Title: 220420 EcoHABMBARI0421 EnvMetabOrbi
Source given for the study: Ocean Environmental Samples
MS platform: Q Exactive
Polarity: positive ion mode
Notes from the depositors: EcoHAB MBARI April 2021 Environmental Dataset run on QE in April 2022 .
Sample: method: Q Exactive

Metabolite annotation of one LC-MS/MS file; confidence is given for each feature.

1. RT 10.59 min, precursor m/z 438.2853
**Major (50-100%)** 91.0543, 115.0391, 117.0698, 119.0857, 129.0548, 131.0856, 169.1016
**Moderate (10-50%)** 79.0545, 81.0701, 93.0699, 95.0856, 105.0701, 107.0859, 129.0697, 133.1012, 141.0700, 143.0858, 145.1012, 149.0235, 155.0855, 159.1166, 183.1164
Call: Ion C24H40NO6+, likely [M+NH4]+ of C24H36O6; structure open.
Peak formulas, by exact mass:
79.0545: C6H7+
81.0701: C6H9+
91.0543: C7H7+
93.0699: C7H9+
95.0856: C7H11+
105.0701: C8H9+
107.0859: C8H11+
115.0391: C5H7O3+
117.0698: C9H9+
119.0857: C9H11+
129.0548: C6H9O3+
129.0697: C10H9+
131.0856: C10H11+
133.1012: C10H13+
141.0700: C11H9+
143.0858: C11H11+
145.1012: C11H13+
149.0235: C8H5O3+
155.0855: C12H11+
159.1166: C12H15+
169.1016: C13H13+
183.1164: C14H15+

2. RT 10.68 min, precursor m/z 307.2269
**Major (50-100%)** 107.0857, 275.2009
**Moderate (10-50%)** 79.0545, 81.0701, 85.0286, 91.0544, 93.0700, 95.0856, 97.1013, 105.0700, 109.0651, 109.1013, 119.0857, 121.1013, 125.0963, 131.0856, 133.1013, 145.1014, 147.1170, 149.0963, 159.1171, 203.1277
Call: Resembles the [M+H-2H2O]+ spectrum of FA 18:2;O3 (m/z 293.2111); the precursor differs by +CH2. That gives C19H31O3+. Treat the relationship as a lead only.
Peak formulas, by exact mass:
79.0545: C6H7+
81.0701: C6H9+
91.0544: C7H7+
93.0700: C7H9+
95.0856: C7H11+
97.1013: C7H13+
105.0700: C8H9+
107.0857: C8H11+
109.0651: C7H9O+
109.1013: C8H13+
119.0857: C9H11+
121.1013: C9H13+
125.0963: C8H13O+
131.0856: C10H11+
133.1013: C10H13+
145.1014: C11H13+
147.1170: C11H15+
149.0963: C10H13O+
159.1171: C12H15+
275.2009: C18H27O2+ (CH4O lost)

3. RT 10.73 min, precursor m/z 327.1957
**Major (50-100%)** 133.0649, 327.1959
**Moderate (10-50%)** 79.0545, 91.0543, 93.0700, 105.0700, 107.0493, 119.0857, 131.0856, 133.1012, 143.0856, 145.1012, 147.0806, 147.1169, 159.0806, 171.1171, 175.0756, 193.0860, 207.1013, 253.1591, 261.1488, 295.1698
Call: Composition C21H27O3+; not identified further.
Peak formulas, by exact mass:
79.0545: C6H7+
91.0543: C7H7+
93.0700: C7H9+
105.0700: C8H9+
107.0493: C7H7O+
119.0857: C9H11+
131.0856: C10H11+
133.0649: C9H9O+
133.1012: C10H13+
143.0856: C11H11+
145.1012: C11H13+
147.0806: C10H11O+
147.1169: C11H15+
159.0806: C11H11O+
171.1171: C13H15+
175.0756: C11H11O2+
193.0860: C11H13O3+
207.1013: C12H15O3+
253.1591: C18H21O+ (C3H6O2 lost)
261.1488: C16H21O3+ (C5H6 lost)
295.1698: C20H23O2+ (CH4O lost)
327.1959: C21H27O3+ (precursor)

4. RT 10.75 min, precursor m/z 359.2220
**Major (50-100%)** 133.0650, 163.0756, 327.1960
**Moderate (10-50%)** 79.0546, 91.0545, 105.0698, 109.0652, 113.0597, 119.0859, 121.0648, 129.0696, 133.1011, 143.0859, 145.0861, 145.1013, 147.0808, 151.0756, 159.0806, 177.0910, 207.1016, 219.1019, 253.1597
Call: Composition C22H31O4+; not identified further.
Peak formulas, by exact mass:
79.0546: C6H7+
91.0545: C7H7+
105.0698: C8H9+
109.0652: C7H9O+
113.0597: C6H9O2+
119.0859: C9H11+
121.0648: C8H9O+
129.0696: C10H9+
133.0650: C9H9O+
133.1011: C10H13+
143.0859: C11H11+
145.0861: C7H13O3+
145.1013: C11H13+
147.0808: C10H11O+
151.0756: C9H11O2+
159.0806: C11H11O+
163.0756: C10H11O2+
177.0910: C11H13O2+
207.1016: C12H15O3+
219.1019: C13H15O3+
253.1597: C18H21O+
327.1960: C21H27O3+ (CH4O lost)

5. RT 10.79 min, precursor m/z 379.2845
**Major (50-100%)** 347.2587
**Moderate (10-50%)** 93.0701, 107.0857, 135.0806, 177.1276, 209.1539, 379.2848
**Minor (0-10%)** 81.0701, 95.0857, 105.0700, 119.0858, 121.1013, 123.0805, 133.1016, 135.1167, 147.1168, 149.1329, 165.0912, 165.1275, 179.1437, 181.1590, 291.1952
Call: Composition C23H39O4+; not identified further.
Peak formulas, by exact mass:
81.0701: C6H9+
93.0701: C7H9+
95.0857: C7H11+
105.0700: C8H9+
107.0857: C8H11+
119.0858: C9H11+
121.1013: C9H13+
133.1016: C10H13+
135.0806: C9H11O+
135.1167: C10H15+
147.1168: C11H15+
165.0912: C10H13O2+
165.1275: C11H17O+
177.1276: C12H17O+
179.1437: C12H19O+
181.1590: C12H21O+
209.1539: C13H21O2+
291.1952: C18H27O3+ (C5H12O lost)
347.2587: C22H35O3+ (CH4O lost)
379.2848: C23H39O4+ (precursor)

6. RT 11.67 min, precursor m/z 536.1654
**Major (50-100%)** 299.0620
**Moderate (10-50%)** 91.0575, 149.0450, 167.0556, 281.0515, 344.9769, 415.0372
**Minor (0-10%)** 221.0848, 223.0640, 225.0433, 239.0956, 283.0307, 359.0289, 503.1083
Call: No annotation.

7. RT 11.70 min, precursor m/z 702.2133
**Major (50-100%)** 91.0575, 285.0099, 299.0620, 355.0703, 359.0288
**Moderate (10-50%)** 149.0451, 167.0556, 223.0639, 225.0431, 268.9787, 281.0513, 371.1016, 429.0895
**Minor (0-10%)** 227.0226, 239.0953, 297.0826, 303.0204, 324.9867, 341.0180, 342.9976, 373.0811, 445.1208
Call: Unknown.

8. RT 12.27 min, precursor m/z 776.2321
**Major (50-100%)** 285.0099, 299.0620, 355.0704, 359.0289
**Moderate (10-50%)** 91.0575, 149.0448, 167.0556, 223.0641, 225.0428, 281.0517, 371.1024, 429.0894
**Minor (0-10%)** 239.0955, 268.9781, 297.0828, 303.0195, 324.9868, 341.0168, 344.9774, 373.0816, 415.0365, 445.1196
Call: Unassigned.

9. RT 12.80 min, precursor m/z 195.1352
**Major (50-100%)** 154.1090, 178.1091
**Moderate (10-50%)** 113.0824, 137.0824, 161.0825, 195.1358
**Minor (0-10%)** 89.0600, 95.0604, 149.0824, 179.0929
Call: Composition C8H15N6+; not identified further.
Peak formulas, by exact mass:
113.0824: C4H9N4+ (C4H6N2 lost)
137.0824: C6H9N4+ (C2H6N2 lost)
154.1090: C6H12N5+ (C2H3N lost)
178.1091: C8H12N5+ (NH3 lost)
195.1358: C8H15N6+ (precursor)

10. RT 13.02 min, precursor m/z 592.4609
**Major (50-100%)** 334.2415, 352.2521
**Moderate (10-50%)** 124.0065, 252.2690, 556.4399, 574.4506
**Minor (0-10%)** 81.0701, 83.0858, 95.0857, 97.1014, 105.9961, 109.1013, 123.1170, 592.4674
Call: Ion C32H66NO6S+, likely [M+H]+ of C32H65NO6S; structure open. Likely class: Fatty Acyls.
Peak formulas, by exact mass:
81.0701: C6H9+
83.0858: C6H11+
95.0857: C7H11+
97.1014: C7H13+
109.1013: C8H13+
123.1170: C9H15+
124.0065: C2H6NO3S+
252.2690: C17H34N+
334.2415: C17H36NO3S+
352.2521: C17H38NO4S+
556.4399: C32H62NO4S+ (2 H2O lost)
574.4506: C32H64NO5S+ (H2O lost)
592.4674: C32H66NO6S+ (precursor)
Structure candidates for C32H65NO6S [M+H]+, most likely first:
CC(C)CCCCCCCCCCCC(O)C(CS(=O)(=O)O)NC(=O)C(O)CCCCCCCCCCC(C)C (0.23)
CCCCCCCCCCCCCCC(O)C(CS(=O)(=O)O)NC(=O)C(O)CCCCCCCCCCCCC (0.03)
other (0.74)
